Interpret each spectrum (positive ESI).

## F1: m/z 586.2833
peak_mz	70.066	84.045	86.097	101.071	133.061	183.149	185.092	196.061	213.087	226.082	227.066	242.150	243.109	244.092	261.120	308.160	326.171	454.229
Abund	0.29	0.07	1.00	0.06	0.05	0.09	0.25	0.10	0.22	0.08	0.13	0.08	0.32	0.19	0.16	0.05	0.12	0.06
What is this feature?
C24H40N7O10+; most likely C24H39N7O10 as [M+H]+. No structure assigned. Observed at 0.5 min.
Structure candidates for C24H39N7O10 [M+H]+, most likely first: CCC(C)C(NC(=O)C1CCCN1C(=O)C(N)CC(=O)O)C(=O)NC(CCC(N)=O)C(=O)NC(CC(N)=O)C(=O)O (in silico): 0.17; something else: 0.83
Peak formulas, by exact mass: 70.066 C4H8N+; 84.045 C4H6NO+; 86.097 C5H12N+; 101.071 C4H9N2O+; 133.061 C4H9N2O3+; 183.149 C10H19N2O+; 185.092 C8H13N2O3+; 196.061 C9H10NO4+; 213.087 C9H13N2O4+; 226.082 C9H12N3O4+; 227.066 C9H11N2O5+; 242.150 C11H20N3O3+; 243.109 C9H15N4O4+; 244.092 C9H14N3O5+; 261.120 C9H17N4O5+; 308.160 C15H22N3O4+; 326.171 C15H24N3O5+; 454.229 C20H32N5O7+

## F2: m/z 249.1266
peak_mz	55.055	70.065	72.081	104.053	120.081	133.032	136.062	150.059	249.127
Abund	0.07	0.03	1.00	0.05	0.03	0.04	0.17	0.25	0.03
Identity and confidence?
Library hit: CSCCC(NC(=O)C(N)C(C)C)C(=O)O; C10H20N2O3S; [M+H]+. No standard was run, so an isomer is possible. Observed at 0.5 min.
Peak formulas, by exact mass: 55.055 C4H7+; 70.065 C4H8N+; 72.081 C4H10N+ valine immonium; 104.053 C4H10NS+; 133.032 C5H9O2S+; 150.059 C5H12NO2S+ (C5H9NO lost); 249.127 C10H21N2O3S+ (precursor)

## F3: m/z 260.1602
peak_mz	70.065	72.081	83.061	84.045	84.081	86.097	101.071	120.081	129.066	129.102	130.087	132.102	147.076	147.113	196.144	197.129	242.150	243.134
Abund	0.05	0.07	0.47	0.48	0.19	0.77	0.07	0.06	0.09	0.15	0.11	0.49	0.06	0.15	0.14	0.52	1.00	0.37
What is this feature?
C11H22N3O4+; most likely C11H21N3O4 as [M+H]+. No structure assigned. Observed at 0.5 min.
Structure candidates for C11H21N3O4 [M+H]+, most likely first: Gln-Ile, CCC(C)C(NC(=O)C(N)CCC(N)=O)C(=O)O: 0.10; Gln-Leu, CC(C)CC(NC(=O)C(N)CCC(N)=O)C(=O)O: 0.06; something else: 0.84
Peak formulas, by exact mass: 70.065 C4H8N+; 72.081 C4H10N+; 83.061 C4H7N2+; 84.045 C4H6NO+; 84.081 C5H10N+; 86.097 C5H12N+; 101.071 C4H9N2O+; 120.081 C8H10N+; 129.066 C5H9N2O2+; 129.102 C6H13N2O+; 130.087 C6H12NO2+; 132.102 C6H14NO2+; 147.076 C5H11N2O3+; 147.113 C6H15N2O2+; 196.144 C10H18N3O+ (CH2O2 + H2O lost); 197.129 C10H17N2O2+ (CH5NO2 lost); 242.150 C11H20N3O3+ (H2O lost); 243.134 C11H19N2O4+ (NH3 lost)

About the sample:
Source: Mus musculus
Instrument: Q Exactive
Extract: methanol-water (1:1)
Material: ileum
Method: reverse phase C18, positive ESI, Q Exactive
Dataset: ABX 3D Mouse Plates 1-16
Keywords: 3DMouse
